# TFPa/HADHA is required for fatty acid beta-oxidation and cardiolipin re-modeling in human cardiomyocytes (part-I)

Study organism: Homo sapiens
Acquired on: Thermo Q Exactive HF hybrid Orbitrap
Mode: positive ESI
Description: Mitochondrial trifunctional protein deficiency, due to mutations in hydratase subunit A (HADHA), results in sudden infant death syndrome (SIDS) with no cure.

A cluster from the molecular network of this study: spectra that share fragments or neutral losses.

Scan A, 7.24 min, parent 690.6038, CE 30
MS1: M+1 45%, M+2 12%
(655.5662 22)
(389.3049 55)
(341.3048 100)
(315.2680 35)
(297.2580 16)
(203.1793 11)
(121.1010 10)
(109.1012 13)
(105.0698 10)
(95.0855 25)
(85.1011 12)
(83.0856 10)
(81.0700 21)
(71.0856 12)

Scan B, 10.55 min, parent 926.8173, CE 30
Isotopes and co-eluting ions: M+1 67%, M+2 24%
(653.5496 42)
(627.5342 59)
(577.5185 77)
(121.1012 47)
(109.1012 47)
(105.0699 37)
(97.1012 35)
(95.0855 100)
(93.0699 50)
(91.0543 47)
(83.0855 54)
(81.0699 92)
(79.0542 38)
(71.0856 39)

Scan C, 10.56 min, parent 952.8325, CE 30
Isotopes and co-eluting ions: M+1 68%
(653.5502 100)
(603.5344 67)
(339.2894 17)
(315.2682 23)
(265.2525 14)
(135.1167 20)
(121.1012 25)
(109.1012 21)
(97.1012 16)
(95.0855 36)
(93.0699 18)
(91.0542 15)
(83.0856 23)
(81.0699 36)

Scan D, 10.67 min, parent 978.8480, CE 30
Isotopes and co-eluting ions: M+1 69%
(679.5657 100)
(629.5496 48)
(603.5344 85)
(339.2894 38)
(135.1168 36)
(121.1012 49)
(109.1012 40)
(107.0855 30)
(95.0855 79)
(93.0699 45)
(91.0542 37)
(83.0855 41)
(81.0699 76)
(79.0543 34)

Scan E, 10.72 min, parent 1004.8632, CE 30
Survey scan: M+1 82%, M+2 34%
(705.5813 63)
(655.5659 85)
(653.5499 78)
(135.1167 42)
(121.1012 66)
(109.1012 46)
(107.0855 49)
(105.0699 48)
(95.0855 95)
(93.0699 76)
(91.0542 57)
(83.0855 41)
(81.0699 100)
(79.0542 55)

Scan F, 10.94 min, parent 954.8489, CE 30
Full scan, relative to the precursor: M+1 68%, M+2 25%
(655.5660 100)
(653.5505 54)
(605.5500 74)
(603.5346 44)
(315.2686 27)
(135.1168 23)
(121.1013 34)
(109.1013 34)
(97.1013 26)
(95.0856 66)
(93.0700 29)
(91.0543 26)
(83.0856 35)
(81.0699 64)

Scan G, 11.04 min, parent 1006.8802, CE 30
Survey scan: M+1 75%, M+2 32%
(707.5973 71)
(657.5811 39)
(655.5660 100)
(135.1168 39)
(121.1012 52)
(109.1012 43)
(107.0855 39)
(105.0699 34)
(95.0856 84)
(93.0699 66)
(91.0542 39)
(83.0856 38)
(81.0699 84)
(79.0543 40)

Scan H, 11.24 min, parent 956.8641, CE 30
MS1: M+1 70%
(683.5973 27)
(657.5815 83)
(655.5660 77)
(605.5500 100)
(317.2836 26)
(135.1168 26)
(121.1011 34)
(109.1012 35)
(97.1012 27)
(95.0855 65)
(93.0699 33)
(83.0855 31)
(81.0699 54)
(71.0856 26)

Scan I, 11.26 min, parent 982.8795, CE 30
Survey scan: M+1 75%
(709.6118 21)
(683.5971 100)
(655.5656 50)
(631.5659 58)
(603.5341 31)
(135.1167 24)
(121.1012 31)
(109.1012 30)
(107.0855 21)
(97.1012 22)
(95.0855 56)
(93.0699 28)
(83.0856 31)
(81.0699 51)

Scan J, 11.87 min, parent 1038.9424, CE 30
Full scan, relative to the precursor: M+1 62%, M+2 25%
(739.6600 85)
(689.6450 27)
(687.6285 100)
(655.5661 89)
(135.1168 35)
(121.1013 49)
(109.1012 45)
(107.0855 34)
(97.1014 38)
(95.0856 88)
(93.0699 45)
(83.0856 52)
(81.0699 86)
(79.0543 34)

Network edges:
H to I: +26.0154, +C2H2
I to J: +56.0629, +C4H8
I to G: +24.0007, +C2
F to H: +2.0152, +H2
E to J: +34.0792, +C2H10
F to D: +23.9991, +C2
C to F: +2.0164, +H2
A to F: +264.2451, +C18H32O
B to E: +78.0459, +C6H6

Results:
I: [M+NH4]+ of TG 60:5, C63H112O6 (rule-based lipid annotation).
H: Level 3: TG 58:4 | C61H110O6 | [M+NH4]+.
J: The ion is C67H124NO6+.
G: Peaks explained: 655.5660 C43H75O4+, 81.0699 C6H9+. triacylglycerol; TG 62:7; C65H112O6; [M+NH4]+.
F: Level 3: TG 58:5 | C61H108O6 | [M+NH4]+.
E: Lipid: TG 62:8 (C65H110O6, [M+NH4]+).
D: [M+NH4]+ of TG 60:7, C63H108O6 (rule-based lipid annotation).
C: [M+NH4]+ of TG 58:6, C61H106O6 (rule-based lipid annotation).
A: Level 3: DG 18:0_22:4 | C43H76O5 | [M+NH4]+.
B: triacylglycerol; TG 56:5; C59H104O6; [M+NH4]+.
